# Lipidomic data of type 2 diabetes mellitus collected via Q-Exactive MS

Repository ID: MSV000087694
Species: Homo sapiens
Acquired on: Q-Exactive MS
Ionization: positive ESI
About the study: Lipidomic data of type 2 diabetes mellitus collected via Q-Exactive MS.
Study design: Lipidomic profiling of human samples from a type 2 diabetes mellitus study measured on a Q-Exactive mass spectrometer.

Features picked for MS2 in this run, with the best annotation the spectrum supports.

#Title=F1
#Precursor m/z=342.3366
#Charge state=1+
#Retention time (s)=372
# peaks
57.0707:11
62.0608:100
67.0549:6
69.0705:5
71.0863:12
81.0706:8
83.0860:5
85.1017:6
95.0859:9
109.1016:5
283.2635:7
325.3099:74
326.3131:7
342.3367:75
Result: Lipid: NAE 19:0 (C21H43NO2, [M+H]+).
Peak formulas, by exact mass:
57.0707 C4H9+
62.0608 C2H8NO+
67.0549 C5H7+
69.0705 C5H9+
71.0863 C5H11+
81.0706 C6H9+
83.0860 C6H11+
85.1017 C6H13+
95.0859 C7H11+
109.1016 C8H13+
283.2635 C18H35O2+ loss of C3H9N
342.3367 precursor

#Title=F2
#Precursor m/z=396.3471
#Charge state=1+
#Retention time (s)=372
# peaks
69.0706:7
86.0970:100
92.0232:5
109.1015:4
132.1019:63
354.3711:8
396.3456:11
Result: C24H46NO3+; most likely C24H45NO3 as [M+H]+. No structure assigned.
Peak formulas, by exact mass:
69.0706 C5H9+
86.0970 C5H12N+
109.1015 C8H13+
132.1019 C6H14NO2+
396.3456 precursor

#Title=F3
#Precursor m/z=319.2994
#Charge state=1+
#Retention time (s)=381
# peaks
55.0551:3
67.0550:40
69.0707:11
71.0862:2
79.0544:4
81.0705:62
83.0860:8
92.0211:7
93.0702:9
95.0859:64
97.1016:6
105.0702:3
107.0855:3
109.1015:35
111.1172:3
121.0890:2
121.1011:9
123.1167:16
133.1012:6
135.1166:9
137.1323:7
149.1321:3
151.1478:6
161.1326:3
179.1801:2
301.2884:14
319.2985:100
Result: No confident match or formula.

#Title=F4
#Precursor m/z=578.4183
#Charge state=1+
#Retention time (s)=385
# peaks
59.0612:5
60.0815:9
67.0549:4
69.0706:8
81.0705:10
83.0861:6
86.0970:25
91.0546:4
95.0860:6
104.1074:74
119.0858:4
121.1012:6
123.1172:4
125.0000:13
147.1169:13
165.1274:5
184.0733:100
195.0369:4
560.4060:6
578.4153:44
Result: lysophosphatidylcholine; LPC 22:1; C30H60NO7P; [M+H]+. Double-bond position and branching are not determined.
Peak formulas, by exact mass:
60.0815 C3H10N+
69.0706 C5H9+
81.0705 C6H9+
83.0861 C6H11+
86.0970 C5H12N+
95.0860 C7H11+
104.1074 C5H14NO+
121.1012 C9H13+
123.1172 C9H15+
125.0000 C2H6O4P+
147.1169 C11H15+
165.1274 C11H17O+
184.0733 C5H15NO4P+
578.4153 precursor

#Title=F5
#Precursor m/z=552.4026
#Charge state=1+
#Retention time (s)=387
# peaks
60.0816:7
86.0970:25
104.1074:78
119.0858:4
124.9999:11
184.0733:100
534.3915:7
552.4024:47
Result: LPC 20:0, C28H58NO7P, [M+H]+; lysophosphatidylcholine by its class-specific fragments.
Peak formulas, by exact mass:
60.0816 C3H10N+
86.0970 C5H12N+
104.1074 C5H14NO+
124.9999 C2H6O4P+
184.0733 C5H15NO4P+
552.4024 precursor

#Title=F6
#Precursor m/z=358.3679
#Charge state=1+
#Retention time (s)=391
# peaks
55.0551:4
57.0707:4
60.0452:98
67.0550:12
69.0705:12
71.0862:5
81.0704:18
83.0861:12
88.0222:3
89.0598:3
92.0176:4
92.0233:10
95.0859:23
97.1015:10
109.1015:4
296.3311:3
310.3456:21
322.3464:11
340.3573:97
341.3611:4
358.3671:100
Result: C22H48NO2+; most likely C22H47NO2 as [M+H]+. No structure assigned.
Peak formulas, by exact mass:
55.0551 C4H7+
57.0707 C4H9+
60.0452 C2H6NO+
67.0550 C5H7+
69.0705 C5H9+
71.0862 C5H11+
81.0704 C6H9+
83.0861 C6H11+
95.0859 C7H11+
97.1015 C7H13+
109.1015 C8H13+
340.3573 C22H46NO+ loss of H2O
358.3671 precursor

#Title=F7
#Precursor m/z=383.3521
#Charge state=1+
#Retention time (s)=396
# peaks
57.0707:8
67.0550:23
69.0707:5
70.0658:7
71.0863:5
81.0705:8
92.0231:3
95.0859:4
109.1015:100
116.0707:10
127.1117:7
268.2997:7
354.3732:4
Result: C24H47O3+; most likely C24H46O3 as [M+H]+. No structure assigned.
Peak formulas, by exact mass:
57.0707 C4H9+
67.0550 C5H7+
69.0707 C5H9+
71.0863 C5H11+
81.0705 C6H9+
95.0859 C7H11+
109.1015 C8H13+
127.1117 C8H15O+

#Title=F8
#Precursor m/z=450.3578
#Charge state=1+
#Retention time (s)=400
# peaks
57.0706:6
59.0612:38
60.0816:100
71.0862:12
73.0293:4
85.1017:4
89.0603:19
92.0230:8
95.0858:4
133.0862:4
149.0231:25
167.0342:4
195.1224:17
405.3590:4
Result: Ion formula C27H48NO4+; adduct and structure open. Another ion of the same compound would help confirm this.
Peak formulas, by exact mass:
57.0706 C4H9+
71.0862 C5H11+
85.1017 C6H13+
95.0858 C7H11+
149.0231 C8H5O3+

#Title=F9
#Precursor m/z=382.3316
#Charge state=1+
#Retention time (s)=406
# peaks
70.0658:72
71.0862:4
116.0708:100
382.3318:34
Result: C23H44NO3+; most likely C23H43NO3 as [M+H]+. No structure assigned. Likely class: Carboxylic acids and derivatives.
Candidates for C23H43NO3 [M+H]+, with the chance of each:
N-Stearoyl proline, CCCCCCCCCCCCCCCCCC(=O)N1CCCC1C(=O)O (0.43)
none of these (0.57)
Peak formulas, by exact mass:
70.0658 C4H8N+
116.0708 C5H10NO2+
382.3318 precursor

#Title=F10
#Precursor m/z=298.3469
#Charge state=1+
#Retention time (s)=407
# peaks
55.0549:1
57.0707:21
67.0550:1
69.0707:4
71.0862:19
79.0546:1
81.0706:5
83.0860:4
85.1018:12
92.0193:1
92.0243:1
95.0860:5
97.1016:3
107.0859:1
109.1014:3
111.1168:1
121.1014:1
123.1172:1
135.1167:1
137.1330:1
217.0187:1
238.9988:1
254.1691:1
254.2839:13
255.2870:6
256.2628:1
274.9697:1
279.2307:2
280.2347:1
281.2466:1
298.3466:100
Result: Ion formula C20H44N+; adduct and structure open.
Peak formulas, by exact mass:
55.0549 C4H7+
57.0707 C4H9+
69.0707 C5H9+
71.0862 C5H11+
83.0860 C6H11+
85.1018 C6H13+
97.1016 C7H13+
111.1168 C8H15+ loss of C12H29N
298.3466 precursor

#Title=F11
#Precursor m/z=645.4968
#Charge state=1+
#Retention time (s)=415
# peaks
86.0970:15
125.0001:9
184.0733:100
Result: sphingomyelin; SM 30:2;O2; C35H69N2O6P; [M+H]+. Sum composition; the individual chains are not resolved.
Peak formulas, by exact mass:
86.0970 C5H12N+
125.0001 C2H6O4P+
184.0733 C5H15NO4P+

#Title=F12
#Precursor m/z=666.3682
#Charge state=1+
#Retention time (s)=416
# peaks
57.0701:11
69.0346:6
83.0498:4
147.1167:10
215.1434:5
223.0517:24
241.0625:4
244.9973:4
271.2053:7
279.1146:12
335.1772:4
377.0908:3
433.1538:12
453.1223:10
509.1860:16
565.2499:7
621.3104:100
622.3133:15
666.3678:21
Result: No annotation.

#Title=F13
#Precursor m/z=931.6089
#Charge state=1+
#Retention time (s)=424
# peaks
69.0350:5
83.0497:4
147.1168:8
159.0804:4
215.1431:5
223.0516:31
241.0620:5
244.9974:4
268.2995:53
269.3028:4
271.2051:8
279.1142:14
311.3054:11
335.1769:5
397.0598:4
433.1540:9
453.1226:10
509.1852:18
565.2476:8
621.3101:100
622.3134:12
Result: Unknown.

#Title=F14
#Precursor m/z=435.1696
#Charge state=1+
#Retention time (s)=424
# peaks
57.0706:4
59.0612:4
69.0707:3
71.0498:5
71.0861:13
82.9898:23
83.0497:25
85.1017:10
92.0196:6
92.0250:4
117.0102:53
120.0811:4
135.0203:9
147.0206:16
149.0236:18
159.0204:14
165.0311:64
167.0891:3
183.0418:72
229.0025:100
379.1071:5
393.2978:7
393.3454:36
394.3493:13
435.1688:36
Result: C19H33O7P2+; most likely C19H32O7P2 as [M+H]+. No structure assigned. Likely class: Benzene and substituted derivatives.
Candidates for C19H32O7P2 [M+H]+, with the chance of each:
CC(C)(C)c1ccc(OP2OCC(CO)(COP(O)O)CO2)c(C(C)(C)C)c1 (in silico) (0.20)
none of these (0.80)
Peak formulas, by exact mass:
57.0706 C4H9+
71.0498 C4H7O+
71.0861 C5H11+
82.9898 H4O3P+
83.0497 C5H7O+
85.1017 C6H13+
135.0203 C4H8O3P+
147.0206 C5H8O3P+
149.0236 C8H5O3+
159.0204 C6H8O3P+
165.0311 C5H10O4P+
229.0025 C5H11O6P2+
379.1071 C15H25O7P2+ loss of C4H8
435.1688 precursor

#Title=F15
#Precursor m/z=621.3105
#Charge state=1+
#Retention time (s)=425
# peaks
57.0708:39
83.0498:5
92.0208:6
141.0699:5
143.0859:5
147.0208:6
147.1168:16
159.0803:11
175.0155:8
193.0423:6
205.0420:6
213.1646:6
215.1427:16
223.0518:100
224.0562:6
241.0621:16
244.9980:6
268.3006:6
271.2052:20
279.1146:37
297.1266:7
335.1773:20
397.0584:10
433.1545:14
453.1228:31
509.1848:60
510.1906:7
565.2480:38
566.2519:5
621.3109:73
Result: C33H51O7P2+; most likely C33H50O7P2 as [M+H]+. No structure assigned.
Candidates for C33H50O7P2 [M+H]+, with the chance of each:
CC(C)(C)c1ccc(OP2OCC3(CO2)COP(=O)(Oc2ccc(C(C)(C)C)cc2C(C)(C)C)OC3)c(C(C)(C)C)c1 (0.30)
CC(C)(C)c1ccc(OP2(=O)OCC3(CO2)COP(=O)(c2ccc(C(C)(C)C)cc2C(C)(C)C)OC3)c(C(C)(C)C)c1 (in silico) (0.03)
none of these (0.67)
Peak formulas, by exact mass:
57.0708 C4H9+
83.0498 C5H7O+
141.0699 C11H9+
143.0859 C11H11+
147.0208 C5H8O3P+
147.1168 C11H15+
159.0803 C11H11O+
175.0155 C6H8O4P+
213.1646 C16H21+
223.0518 C11H12O3P+
244.9980 C5H11O7P2+
279.1146 C15H20O3P+
297.1266 C15H22O4P+
335.1773 C19H28O3P+
433.1545 C19H31O7P2+ loss of C14H20
453.1228 C21H27O7P2+ loss of C12H24
565.2480 C29H43O7P2+ loss of C4H8
621.3109 precursor

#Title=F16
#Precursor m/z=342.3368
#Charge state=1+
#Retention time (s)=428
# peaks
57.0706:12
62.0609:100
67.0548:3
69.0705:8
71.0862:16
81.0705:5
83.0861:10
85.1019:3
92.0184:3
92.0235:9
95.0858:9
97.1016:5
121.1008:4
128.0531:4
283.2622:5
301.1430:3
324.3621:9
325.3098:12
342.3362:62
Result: [M+H]+ of NAE 19:0, C21H43NO2 (rule-based lipid annotation). The spectrum gives chain length, not branching or attachment site.
Peak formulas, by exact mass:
57.0706 C4H9+
62.0609 C2H8NO+
69.0705 C5H9+
71.0862 C5H11+
81.0705 C6H9+
83.0861 C6H11+
95.0858 C7H11+
97.1016 C7H13+
342.3362 precursor

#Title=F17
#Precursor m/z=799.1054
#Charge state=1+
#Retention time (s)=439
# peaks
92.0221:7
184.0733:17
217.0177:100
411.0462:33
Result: Unassigned.

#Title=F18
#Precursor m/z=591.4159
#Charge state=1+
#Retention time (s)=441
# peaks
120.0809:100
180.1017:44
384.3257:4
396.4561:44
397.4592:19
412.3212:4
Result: C37H55N2O4+; most likely C37H54N2O4 as [M+H]+. No structure assigned.
Candidates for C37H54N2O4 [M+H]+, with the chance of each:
CCCCCCCCC=CCCCCCCCC(=O)NC(Cc1ccccc1)C(=O)NC(Cc1ccccc1)C(=O)OC (in silico) (0.17)
none of these (0.83)
Peak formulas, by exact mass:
120.0809 C8H10N+
180.1017 C10H14NO2+
412.3212 C27H42NO2+ loss of C10H13NO2
